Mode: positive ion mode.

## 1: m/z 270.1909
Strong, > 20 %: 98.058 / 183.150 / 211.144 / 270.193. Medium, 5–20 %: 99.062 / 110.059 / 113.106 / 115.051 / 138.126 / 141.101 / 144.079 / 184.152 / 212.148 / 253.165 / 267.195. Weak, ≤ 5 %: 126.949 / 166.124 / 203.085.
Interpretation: Likely formula C12H23N5O2 ([M+H]+, ion C12H24N5O2+). Class: Carboxylic acids and derivatives. Confidence 0.95. Elutes at 1.6 min.
Annotated peaks: 253.165 C12H21N4O2+; 211.144 C11H19N2O2+; 183.150 C10H19N2O+; 144.079 C10H10N+; 141.101 C7H13N2O+; 138.126 C9H16N+; 115.051 C9H7+; 113.106 C6H13N2+; 110.059 C6H8NO+; 98.058 C5H8NO+
Possible structures for C12H23N5O2 [M+H]+ (probability): cyclo(L-Leu-Arg), CC(C)CC1NC(=O)C(CCCNC(=N)N)NC1=O (49%); CCC(C)C1NC(=O)C(CCCNC(=N)N)NC1=O (in silico) (7%); something else (44%)

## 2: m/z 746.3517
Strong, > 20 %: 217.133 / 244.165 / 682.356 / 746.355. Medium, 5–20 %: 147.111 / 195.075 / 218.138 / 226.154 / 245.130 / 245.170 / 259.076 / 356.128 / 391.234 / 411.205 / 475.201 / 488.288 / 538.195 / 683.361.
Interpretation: Likely formula C35H51N7O9S ([M+H]+, ion C35H52N7O9S+). Class: Polypeptides. Confidence 0.95. Elutes at 4.0 min.
Annotated peaks: 746.355 precursor; 226.154 C11H20N3O2+; 195.075 C9H11N2O3+; 147.111 C6H15N2O2+
Possible structures for C35H51N7O9S [M+H]+ (probability): CS(=O)CCC(NC(=O)C1CCC(=O)N1)C(=O)N1CCCC1C(=O)NC(Cc1ccccc1)C(=O)N1CCCC1C(=O)NC(CCCCN)C(=O)O (in silico) (20%); something else (80%)

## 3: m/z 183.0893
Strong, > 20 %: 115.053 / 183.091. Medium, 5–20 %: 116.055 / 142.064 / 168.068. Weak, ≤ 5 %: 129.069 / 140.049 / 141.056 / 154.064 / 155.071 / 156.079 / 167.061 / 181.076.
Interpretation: Harman, Cc1nccc2c1[nH]c1ccccc12; C12H10N2, [M+H]+. No standard was run. Class: Harmala alkaloids. Confidence 0.93. Elutes at 4.2 min.
Annotated peaks: 183.091 precursor; 142.064 C10H8N+; 140.049 C10H6N+; 115.053 C9H7+
Possible structures for C12H10N2 [M+H]+ (probability): Harman, Cc1nccc2c1[nH]c1ccccc12 (93%); something else (7%)

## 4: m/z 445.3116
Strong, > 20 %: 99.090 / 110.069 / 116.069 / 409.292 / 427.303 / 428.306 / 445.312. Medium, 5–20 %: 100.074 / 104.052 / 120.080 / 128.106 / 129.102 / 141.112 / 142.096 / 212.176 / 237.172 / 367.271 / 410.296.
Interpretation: Composition C20H41N6O5+; not identified further. Another ion of the same compound would help confirm this. Confidence 0.94. Elutes at 4.4 min.
Annotated peaks: 445.312 precursor; 427.303 C20H39N6O4+; 409.292 C20H37N6O3+; 367.271 C19H35N4O3+; 142.096 C6H12N3O+; 141.112 C6H13N4+; 128.106 C7H14NO+; 120.080 C8H10N+; 116.069 C5H10NO2+; 110.069 C5H8N3+; 100.074 C5H10NO+; 99.090 C5H11N2+

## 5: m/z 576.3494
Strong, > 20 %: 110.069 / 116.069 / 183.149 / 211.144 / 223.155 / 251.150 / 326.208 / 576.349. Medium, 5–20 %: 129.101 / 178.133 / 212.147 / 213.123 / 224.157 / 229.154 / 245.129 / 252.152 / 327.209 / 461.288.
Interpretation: Likely formula C28H45N7O6 ([M+H]+, ion C28H46N7O6+). Class: Polypeptides. Confidence 0.98. Elutes at 4.6 min.
Annotated peaks: 576.349 precursor; 229.154 C11H21N2O3+; 213.123 C10H17N2O3+; 183.149 C10H19N2O+; 178.133 C10H16N3+; 116.069 C5H10NO2+; 110.069 C5H8N3+
Possible structures for C28H45N7O6 [M+H]+ (probability): CC(C)CC(NC(=O)C1CCCN1C(=O)C(CC(C)C)NC(=O)C(N)Cc1cnc[nH]1)C(=O)N1CCCC1C(=O)O (13%); CCC(C)C(NC(=O)C1CCCN1C(=O)C(NC(=O)C(N)Cc1cnc[nH]1)C(C)CC)C(=O)N1CCCC1C(=O)O (in silico) (4%); CCC(C)C(NC(=O)C(N)Cc1cnc[nH]1)C(=O)N1CCCC1C(=O)NC(CC(C)C)C(=O)N1CCCC1C(=O)O (in silico) (3%); something else (80%)

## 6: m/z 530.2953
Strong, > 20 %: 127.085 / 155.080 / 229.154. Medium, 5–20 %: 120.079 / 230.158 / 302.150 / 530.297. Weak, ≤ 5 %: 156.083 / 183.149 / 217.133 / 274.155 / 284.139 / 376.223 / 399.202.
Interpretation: Likely formula C27H39N5O6 ([M+H]+, ion C27H40N5O6+). Class: Polypeptides. Confidence 0.99. Elutes at 5.4 min.
Annotated peaks: 530.297 precursor; 302.150 C16H20N3O3+; 155.080 C7H11N2O2+; 127.085 C6H11N2O+; 120.079 C8H10N+
Possible structures for C27H39N5O6 [M+H]+ (probability): CCC(C)C(NC(=O)C1CCCN1C(=O)C(Cc1ccccc1)NC(=O)C1CCCN1C(=O)CN)C(=O)O (49%); CC(C)CC(NC(=O)C1CCCN1C(=O)C(Cc1ccccc1)NC(=O)C1CCCN1C(=O)CN)C(=O)O (21%); something else (30%)

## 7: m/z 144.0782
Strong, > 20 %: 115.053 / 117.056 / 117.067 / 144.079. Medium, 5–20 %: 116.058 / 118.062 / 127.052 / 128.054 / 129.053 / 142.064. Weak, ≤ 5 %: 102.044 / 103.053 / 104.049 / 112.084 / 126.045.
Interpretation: Composition C10H10N+; not identified further. Confidence 0.92. Elutes at 5.8 min.
Annotated peaks: 144.079 precursor; 127.052 C10H7+; 117.067 C9H9+; 115.053 C9H7+

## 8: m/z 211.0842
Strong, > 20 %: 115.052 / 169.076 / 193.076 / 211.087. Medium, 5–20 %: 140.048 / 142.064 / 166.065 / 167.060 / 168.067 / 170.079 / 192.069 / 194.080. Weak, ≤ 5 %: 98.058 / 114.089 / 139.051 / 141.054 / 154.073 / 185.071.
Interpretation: 1-acetyl beta carboline, CC(=O)c1nccc2c1[nH]c1ccccc12; C13H10N2O, [M+H]+. No standard was run. Class: Harmala alkaloids. Confidence 0.92. Elutes at 7.1 min.
Annotated peaks: 211.087 precursor; 193.076 C13H9N2+; 169.076 C11H9N2+; 167.060 C11H7N2+; 166.065 C12H8N+; 142.064 C10H8N+; 140.048 C10H6N+; 139.051 C11H7+; 115.052 C9H7+
Possible structures for C13H10N2O [M+H]+ (probability): 1-acetyl beta carboline, CC(=O)c1nccc2c1[nH]c1ccccc12 (92%); something else (8%)

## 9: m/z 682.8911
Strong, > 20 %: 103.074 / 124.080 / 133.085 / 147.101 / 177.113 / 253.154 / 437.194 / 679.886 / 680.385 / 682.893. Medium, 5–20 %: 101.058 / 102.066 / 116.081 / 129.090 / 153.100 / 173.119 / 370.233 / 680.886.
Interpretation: No annotation. Elutes at 9.2 min.

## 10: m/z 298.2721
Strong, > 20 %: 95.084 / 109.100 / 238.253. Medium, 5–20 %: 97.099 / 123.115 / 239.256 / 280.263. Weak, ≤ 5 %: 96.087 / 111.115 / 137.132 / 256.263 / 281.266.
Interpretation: Likely formula C18H35NO2 ([M+H]+, ion C18H36NO2+). Confidence 0.73. Elutes at 10.6 min.
Annotated peaks: 280.263 C18H34NO+; 238.253 C16H32N+; 123.115 C9H15+; 109.100 C8H13+; 97.099 C7H13+; 95.084 C7H11+
Possible structures for C18H35NO2 [M+H]+ (probability): CC(=O)NCCCCCCCC=CCCCCCCCO (in silico) (12%); C=CCCCCCCCCCCCC(O)C(C)NC(C)=O (in silico) (3%); something else (85%)

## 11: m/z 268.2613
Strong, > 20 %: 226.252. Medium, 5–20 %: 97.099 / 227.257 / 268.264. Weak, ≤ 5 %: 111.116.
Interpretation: Composition C17H34NO+; not identified further. Confidence 0.98. Elutes at 10.9 min.
Annotated peaks: 226.252 C15H32N+; 97.099 C7H13+
Possible structures for C17H33NO [M+H]+ (probability): CCCCC=CCCCCCCCCCNC(C)=O (in silico) (10%); something else (90%)

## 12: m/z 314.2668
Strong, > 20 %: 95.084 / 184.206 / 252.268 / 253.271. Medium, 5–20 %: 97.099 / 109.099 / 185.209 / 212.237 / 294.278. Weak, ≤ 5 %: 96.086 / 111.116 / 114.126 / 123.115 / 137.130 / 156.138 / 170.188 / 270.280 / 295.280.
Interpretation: Likely formula C18H35NO3 ([M+H]+, ion C18H36NO3+). Confidence 0.81. Elutes at 11.4 min.
Annotated peaks: 252.268 C17H34N+; 212.237 C14H30N+; 184.206 C12H26N+; 123.115 C9H15+; 111.116 C8H15+; 109.099 C8H13+; 97.099 C7H13+; 95.084 C7H11+

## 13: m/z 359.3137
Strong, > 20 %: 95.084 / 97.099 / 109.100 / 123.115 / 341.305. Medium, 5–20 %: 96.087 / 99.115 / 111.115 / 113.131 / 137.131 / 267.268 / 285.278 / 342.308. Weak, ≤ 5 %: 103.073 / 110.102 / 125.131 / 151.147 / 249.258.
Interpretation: Lipid MG 18:0 (C21H42O4, [M+H]+); chains and positions are not fixed. Confidence 0.90. Elutes at 13.6 min.
Annotated peaks: 341.305 C21H41O3+; 285.278 C18H37O2+; 267.268 C18H35O+; 151.147 C11H19+; 137.131 C10H17+; 123.115 C9H15+; 113.131 C8H17+; 111.115 C8H15+; 109.100 C8H13+; 99.115 C7H15+; 97.099 C7H13+; 95.084 C7H11+

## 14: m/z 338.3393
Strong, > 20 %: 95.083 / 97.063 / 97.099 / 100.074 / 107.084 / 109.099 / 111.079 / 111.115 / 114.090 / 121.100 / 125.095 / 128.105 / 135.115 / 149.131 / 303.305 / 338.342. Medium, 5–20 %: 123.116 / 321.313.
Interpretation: Tentative: FA 22:1 amide (C22H43NO, [M+H]+). Compound class: fatty acid amide. Elutes at 14.3 min.
Annotated peaks: 338.342 precursor; 321.313 C22H41O+; 303.305 C22H39+; 149.131 C11H17+; 135.115 C10H15+; 128.105 C7H14NO+; 125.095 C8H13O+; 123.116 C9H15+; 121.100 C9H13+; 114.090 C6H12NO+; 111.115 C8H15+; 109.099 C8H13+; 107.084 C8H11+; 100.074 C5H10NO+; 97.099 C7H13+; 95.083 C7H11+

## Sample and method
Source: Xenorhabdus
Mass spectrometer: impact
Preparation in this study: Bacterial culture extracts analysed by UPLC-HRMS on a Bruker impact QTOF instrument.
Study: Xenorhabdus Photorhabdus GoetheUni
Accession: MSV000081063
